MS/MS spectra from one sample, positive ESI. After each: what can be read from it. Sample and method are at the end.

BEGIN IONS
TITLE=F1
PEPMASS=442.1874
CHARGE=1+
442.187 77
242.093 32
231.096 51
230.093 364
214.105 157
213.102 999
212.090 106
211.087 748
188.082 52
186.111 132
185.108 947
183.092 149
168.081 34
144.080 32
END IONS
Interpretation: Level 3: related to the [M+H-H2O]+ ion of Fumiquinazoline a, CC1NC2N(C1=O)c1ccccc1C2(O)CC1C(=O)NC(C)c2nc3ccccc3c(=O)n21, with +CH2 (+14.0157 Da). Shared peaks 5, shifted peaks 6. Ion formula C25H24N5O3+. Likely change: one more CH2 (methylated form or homolog). The link is tentative. Eluted at 5.0 min.
Peaks:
  442.187: C25H24N5O3+ precursor
  242.093: C13H12N3O2+
  230.093: C12H12N3O2+
  213.102: C13H13N2O+
  188.082: C10H10N3O+
  185.108: C12H13N2+
  183.092: C12H11N2+
  168.081: C12H10N+
  144.080: C10H10N+

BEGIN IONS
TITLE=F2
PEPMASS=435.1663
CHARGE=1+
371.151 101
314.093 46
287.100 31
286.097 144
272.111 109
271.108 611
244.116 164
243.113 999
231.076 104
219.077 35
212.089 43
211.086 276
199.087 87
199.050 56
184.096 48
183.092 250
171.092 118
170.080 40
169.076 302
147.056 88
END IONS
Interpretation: Likely formula C23H22N4O5 ([M+H]+, ion C23H23N4O5+). (p = 0.97). Eluted at 4.8 min.
Candidates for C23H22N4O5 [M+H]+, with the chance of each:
  COC(=O)C(CC1(O)c2ccccc2N2C(=O)C(C)NC21)n1cnc2ccccc2c1=O (in silico) (16%)
  Tryptoquivaline Q, CC1(C)NC2N(C1=O)c1ccccc1C2(O)CC(C(=O)O)n1cnc2ccccc2c1=O (10%)
  COC(=O)C(C)N1C(=O)C(n2cnc3ccccc3c2=O)CC2(O)c3ccccc3NC12 (5%)
  not listed (69%)
Peaks:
  371.151: C22H19N4O2+ (CH2O2 + H2O lost)
  314.093: C19H12N3O2+
  286.097: C18H12N3O+
  271.108: C15H15N2O3+
  243.113: C14H15N2O2+
  231.076: C12H11N2O3+
  211.086: C13H11N2O+
  199.087: C12H11N2O+
  199.050: C11H7N2O2+
  183.092: C12H11N2+
  171.092: C11H11N2+
  169.076: C11H9N2+
  147.056: C8H7N2O+

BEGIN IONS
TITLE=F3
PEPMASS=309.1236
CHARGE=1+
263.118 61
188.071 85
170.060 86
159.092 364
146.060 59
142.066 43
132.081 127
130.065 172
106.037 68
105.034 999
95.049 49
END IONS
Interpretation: Level 2: N-Benzoyl-L-Tryptophan | C18H16N2O3 | [M+H]+ | O=C(NC(Cc1c[nH]c2ccccc12)C(=O)O)c1ccccc1. Eluted at 4.9 min.
Peaks:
  263.118: C17H15N2O+ (CH2O2 lost)
  188.071: C11H10NO2+ from *C(Cc1c[nH]c2ccccc12)C(=O)O
  170.060: C11H8NO+
  159.092: C10H11N2+ tryptophan immonium
  146.060: C9H8NO+
  142.066: C10H8N+
  132.081: C9H10N+ from *Cc1c[nH]c2ccccc12
  130.065: C9H8N+ indolylmethyl (quinolinium)
  105.034: C7H5O+ benzoyl
  95.049: C6H7O+

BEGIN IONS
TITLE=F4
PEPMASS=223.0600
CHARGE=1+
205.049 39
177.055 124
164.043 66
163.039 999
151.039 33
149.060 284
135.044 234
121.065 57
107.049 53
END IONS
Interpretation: Likely formula C11H10O5 ([M+H]+, ion C11H11O5+). (p = 0.88). Eluted at 5.0 min.
Candidates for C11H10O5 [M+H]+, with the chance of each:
  2-(5-methoxy-3-oxo-1H-2-benzofuran-1-yl)acetic acid, COc1ccc2c(c1)C(=O)OC2CC(=O)O (6%)
  2-(7-hydroxy-2-oxo-3,4-dihydrochromen-4-yl)acetic acid, O=C(O)CC1CC(=O)Oc2cc(O)ccc21 (5%)
  not listed (89%)
Peaks:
  177.055: C10H9O3+ (CH2O2 lost)
  163.039: C9H7O3+ (C2H4O2 lost)
  149.060: C9H9O2+ (C2H2O3 lost)
  135.044: C8H7O2+ (C3H4O3 lost)
  121.065: C8H9O+
  107.049: C7H7O+

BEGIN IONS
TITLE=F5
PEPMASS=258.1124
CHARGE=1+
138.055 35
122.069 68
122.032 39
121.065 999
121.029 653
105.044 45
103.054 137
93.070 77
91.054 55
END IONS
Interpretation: The ion is C15H16NO3+. (p = 1.00). Eluted at 5.0 min.
Peaks:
  121.065: C8H9O+
  121.029: C7H5O2+
  103.054: C8H7+
  93.070: C7H9+
  91.054: C7H7+

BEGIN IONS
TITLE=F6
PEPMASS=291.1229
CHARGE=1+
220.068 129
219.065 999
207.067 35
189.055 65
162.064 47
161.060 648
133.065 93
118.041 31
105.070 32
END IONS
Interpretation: Likely formula C16H18O5 ([M+H]+, ion C16H19O5+). (p = 0.84). Eluted at 4.7 min.
Candidates, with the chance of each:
  Isosibiricin, COc1cc(OC)c2ccc(=O)oc2c1CC(=O)C(C)C as [M+H]+ (10%)
  Sibiricin, COc1cc(OC)c2ccc(=O)oc2c1CC1OC1(C)C as [M+H]+ (4%)
  Isomexoticin, COc1cc(OC)c2ccc(=O)oc2c1CC(O)C(C)(C)O as [M+H-H2O]+ (3%)
  not listed (83%)
Peaks:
  219.065: C12H11O4+ (C4H8O lost)
  189.055: C11H9O3+
  161.060: C10H9O2+
  133.065: C9H9O+

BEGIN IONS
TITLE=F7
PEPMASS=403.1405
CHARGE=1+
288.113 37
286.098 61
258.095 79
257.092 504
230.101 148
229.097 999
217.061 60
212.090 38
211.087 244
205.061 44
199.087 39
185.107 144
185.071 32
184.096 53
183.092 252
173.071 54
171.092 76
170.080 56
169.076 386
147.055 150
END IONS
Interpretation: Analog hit: Tryptoquivaline Q | CC1(C)NC2N(C1=O)c1ccccc1C2(O)CC(C(=O)O)n1cnc2ccccc2c1=O | [M+H-H2O]+ | delta -14.0157 | -CH2. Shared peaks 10, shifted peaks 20. That gives C22H19N4O4+. Eluted at 4.7 min.
Peaks:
  286.098: C18H12N3O+
  257.092: C14H13N2O3+
  229.097: C13H13N2O2+
  217.061: C11H9N2O3+
  211.087: C13H11N2O+
  205.061: C10H9N2O3+
  199.087: C12H11N2O+
  185.107: C12H13N2+
  185.071: C11H9N2O+
  183.092: C12H11N2+
  173.071: C10H9N2O+
  171.092: C11H11N2+
  169.076: C11H9N2+
  147.055: C8H7N2O+

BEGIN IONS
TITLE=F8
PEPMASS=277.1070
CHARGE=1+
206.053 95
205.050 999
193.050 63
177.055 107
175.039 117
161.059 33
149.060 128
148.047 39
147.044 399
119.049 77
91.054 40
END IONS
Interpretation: Likely formula C15H16O5 ([M+H]+, ion C15H17O5+). Class: Coumarins and derivatives. (p = 0.96). Eluted at 5.0 min.
Peaks:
  205.050: C11H9O4+ (C4H8O lost)
  193.050: C10H9O4+ (C5H8O lost)
  177.055: C10H9O3+
  175.039: C10H7O3+
  149.060: C9H9O2+
  147.044: C9H7O2+
  119.049: C8H7O+

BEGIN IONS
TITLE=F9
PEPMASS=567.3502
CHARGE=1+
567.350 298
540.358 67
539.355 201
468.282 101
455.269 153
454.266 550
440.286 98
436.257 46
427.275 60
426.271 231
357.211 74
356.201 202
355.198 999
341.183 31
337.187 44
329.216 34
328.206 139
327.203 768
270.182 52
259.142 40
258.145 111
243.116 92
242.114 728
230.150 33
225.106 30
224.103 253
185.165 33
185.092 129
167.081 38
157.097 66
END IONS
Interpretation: Likely formula C27H46N6O7 ([M+H]+, ion C27H47N6O7+). (p = 1.00). Eluted at 4.7 min.
Candidates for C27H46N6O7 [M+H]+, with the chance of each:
  Cyclo(glycylleucylvalylleucylprolylseryl), CC(C)CC1N=C(O)C(C(C)C)N=C(O)C(CC(C)C)N=C(O)CN=C(O)C(CO)N=C(O)C2CCCN2C1=O (9%)
  CCC(C)C1NC(=O)CNC(=O)C(CO)NC(=O)C2CCCN2C(=O)C(C(C)CC)NC(=O)C(C(C)C)NC1=O (in silico) (6%)
  not listed (85%)
Peaks:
  567.350: C27H47N6O7+ precursor
  539.355: C26H47N6O6+ (CO lost)
  468.282: C22H38N5O6+ (C5H9NO lost)
  454.266: C21H36N5O6+
  440.286: C21H38N5O5+
  426.271: C20H36N5O5+
  355.198: C16H27N4O5+
  337.187: C16H25N4O4+
  327.203: C15H27N4O4+
  270.182: C13H24N3O3+
  258.145: C11H20N3O4+
  242.114: C10H16N3O4+
  224.103: C10H14N3O3+
  185.092: C8H13N2O3+
  157.097: C7H13N2O2+

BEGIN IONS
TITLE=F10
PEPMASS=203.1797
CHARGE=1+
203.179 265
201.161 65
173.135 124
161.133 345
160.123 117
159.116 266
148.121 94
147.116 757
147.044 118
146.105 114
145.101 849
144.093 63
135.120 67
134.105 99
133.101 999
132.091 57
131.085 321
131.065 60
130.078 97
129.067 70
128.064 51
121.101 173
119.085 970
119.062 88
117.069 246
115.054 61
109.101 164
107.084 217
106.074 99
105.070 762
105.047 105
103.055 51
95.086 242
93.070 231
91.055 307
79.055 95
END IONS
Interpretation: The ion is C15H23+. (p = 1.00). Eluted at 4.9 min.
Peaks:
  203.179: C15H23+ precursor
  161.133: C12H17+ (C3H6 lost)
  159.116: C12H15+ (C3H8 lost)
  147.116: C11H15+ (C4H8 lost)
  145.101: C11H13+ (C4H10 lost)
  133.101: C10H13+ (C5H10 lost)
  131.085: C10H11+ (C5H12 lost)
  121.101: C9H13+ (C6H10 lost)
  119.085: C9H11+ (C6H12 lost)
  117.069: C9H9+ (C6H14 lost)
  109.101: C8H13+ (C7H10 lost)
  105.070: C8H9+ (C7H14 lost)
  103.055: C8H7+
  95.086: C7H11+
  93.070: C7H9+
  91.055: C7H7+
  79.055: C6H7+

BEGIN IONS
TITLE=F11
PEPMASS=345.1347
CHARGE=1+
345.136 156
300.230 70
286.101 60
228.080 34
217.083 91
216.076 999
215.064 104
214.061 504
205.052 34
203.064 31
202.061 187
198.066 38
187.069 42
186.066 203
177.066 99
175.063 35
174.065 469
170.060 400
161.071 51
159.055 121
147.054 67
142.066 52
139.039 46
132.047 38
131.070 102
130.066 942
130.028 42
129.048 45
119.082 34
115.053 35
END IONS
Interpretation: Putatively Glyantrypine (C20H16N4O2, [M+H]+): O=c1c2ccccc2nc2n1C(Cc1c[nH]c3ccccc13)C(O)=NC2. Eluted at 4.8 min.
Peaks:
  345.136: C20H17N4O2+ precursor
  228.080: C17H10N+
  216.076: C11H10N3O2+ from *C1C(O)=NCc2nc3ccccc3c(=O)n21
  214.061: C11H8N3O2+ from *C1C(O)=NCc2nc3ccccc3c(=O)n21
  202.061: C10H8N3O2+
  198.066: C11H8N3O+
  186.066: C10H8N3O+
  177.066: C9H9N2O2+
  174.065: C9H8N3O+
  170.060: C11H8NO+
  161.071: C9H9N2O+
  159.055: C9H7N2O+
  142.066: C10H8N+
  130.066: C9H8N+ indolylmethyl (quinolinium)

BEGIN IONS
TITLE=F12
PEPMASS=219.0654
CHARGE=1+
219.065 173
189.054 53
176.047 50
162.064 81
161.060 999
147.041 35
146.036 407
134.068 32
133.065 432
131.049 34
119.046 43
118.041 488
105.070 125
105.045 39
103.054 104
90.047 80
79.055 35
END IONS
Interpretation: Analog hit: Anhydrobrazilic Acid | COc1ccc2c(=O)c(CC(=O)O)coc2c1 | [M+H]+ | delta -15.9949 | -O. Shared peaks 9, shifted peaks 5. That gives C12H10O4 ([M+H]+). Most simply one oxygen fewer (a deoxy form), position undetermined. The scaffold is a hypothesis. May be an in-source fragment of F6. Eluted at 4.7 min.
Peaks:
  219.065: C12H11O4+ precursor
  189.054: C11H9O3+ (CH2O lost)
  161.060: C10H9O2+ (C2H2O2 lost)
  146.036: C9H6O2+•
  133.065: C9H9O+ (C3H2O3 lost)
  118.041: C8H6O+•
  105.070: C8H9+
  103.054: C8H7+

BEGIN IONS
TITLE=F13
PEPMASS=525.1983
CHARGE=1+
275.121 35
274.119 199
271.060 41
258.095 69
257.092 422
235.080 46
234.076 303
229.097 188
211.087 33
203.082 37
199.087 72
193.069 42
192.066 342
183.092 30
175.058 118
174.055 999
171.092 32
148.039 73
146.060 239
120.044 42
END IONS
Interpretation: The ion is C26H29N4O8+. (p = 0.91). Eluted at 4.9 min.
Peaks:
  274.119: C14H16N3O3+
  271.060: C15H11O5+
  257.092: C14H13N2O3+
  234.076: C12H12NO4+
  229.097: C13H13N2O2+
  199.087: C12H11N2O+
  192.066: C10H10NO3+
  174.055: C10H8NO2+
  148.039: C8H6NO2+
  146.060: C9H8NO+
  120.044: C7H6NO+

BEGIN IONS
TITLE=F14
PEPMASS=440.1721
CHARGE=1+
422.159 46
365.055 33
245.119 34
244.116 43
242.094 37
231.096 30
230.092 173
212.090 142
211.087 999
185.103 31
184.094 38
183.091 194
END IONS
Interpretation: The ion is C25H22N5O3+. (p = 1.00). Eluted at 4.8 min.
Peaks:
  230.092: C12H12N3O2+
  211.087: C13H11N2O+
  183.091: C12H11N2+

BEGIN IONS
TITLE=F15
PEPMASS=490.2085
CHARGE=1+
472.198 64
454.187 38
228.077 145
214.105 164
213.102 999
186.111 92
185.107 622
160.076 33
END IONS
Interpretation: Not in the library, but it fragments like Scequinadoline I (CC(C)C1(O)NC(=O)C(CC2(O)c3ccccc3N3C(=O)C(C)(C)NC32)n2c1nc1ccccc1c2=O) offset by -14.0157 = -CH2. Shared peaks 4, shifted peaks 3. That gives C26H27N5O5 ([M+H]+). Treat the relationship as a lead only. Eluted at 4.9 min.
Peaks:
  472.198: C26H26N5O4+ (H2O lost)
  454.187: C26H24N5O3+ (2 H2O lost)
  213.102: C13H13N2O+
  185.107: C12H13N2+

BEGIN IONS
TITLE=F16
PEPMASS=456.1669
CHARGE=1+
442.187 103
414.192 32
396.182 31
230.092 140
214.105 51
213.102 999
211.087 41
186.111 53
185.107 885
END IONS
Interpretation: The ion is C25H22N5O4+. This ion alone may not settle the call. (p = 0.94). Eluted at 4.7 min.
Peaks:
  230.092: C12H12N3O2+
  213.102: C13H13N2O+
  211.087: C13H11N2O+
  185.107: C12H13N2+

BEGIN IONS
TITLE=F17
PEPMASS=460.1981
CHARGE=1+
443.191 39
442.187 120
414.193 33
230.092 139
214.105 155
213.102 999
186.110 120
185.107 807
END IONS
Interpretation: Level 3: related to the [M+H-H2O]+ ion of Scequinadoline I, CC(C)C1(O)NC(=O)C(CC2(O)c3ccccc3N3C(=O)C(C)(C)NC32)n2c1nc1ccccc1c2=O, with -C2H2 (-26.0157 Da). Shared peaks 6, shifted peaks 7. That gives C25H26N5O4+. Eluted at 4.7 min.
Peaks:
  442.187: C25H24N5O3+ (H2O lost)
  414.193: C24H24N5O2+ (CH2O2 lost)
  230.092: C12H12N3O2+
  213.102: C13H13N2O+
  185.107: C12H13N2+

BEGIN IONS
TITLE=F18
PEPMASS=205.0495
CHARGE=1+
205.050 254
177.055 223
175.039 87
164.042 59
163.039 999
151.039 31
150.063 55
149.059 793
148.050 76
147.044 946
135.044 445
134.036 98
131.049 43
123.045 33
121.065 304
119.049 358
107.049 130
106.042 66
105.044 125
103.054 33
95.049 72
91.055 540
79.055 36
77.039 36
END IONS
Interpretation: The ion is C11H9O4+. (p = 1.00). Eluted at 5.0 min.
Peaks:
  205.050: C11H9O4+ precursor
  177.055: C10H9O3+ (CO lost)
  175.039: C10H7O3+ (CH2O lost)
  163.039: C9H7O3+ (C2H2O lost)
  149.059: C9H9O2+ (C2O2 lost)
  147.044: C9H7O2+ (C2H2O2 lost)
  135.044: C8H7O2+ (C3H2O2 lost)
  131.049: C9H7O+ (C2H2O3 lost)
  121.065: C8H9O+ (C3O3 lost)
  119.049: C8H7O+ (C3H2O3 lost)
  107.049: C7H7O+ (C4H2O3 lost)
  91.055: C7H7+

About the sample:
Source given for the study: food metagenome
MS platform: maXis
Method: dilution 1x
Extract: ethanol
Material: mold of outer skin of polluted orange
Data set: GFOP - Food - Plate16 fruit/veg
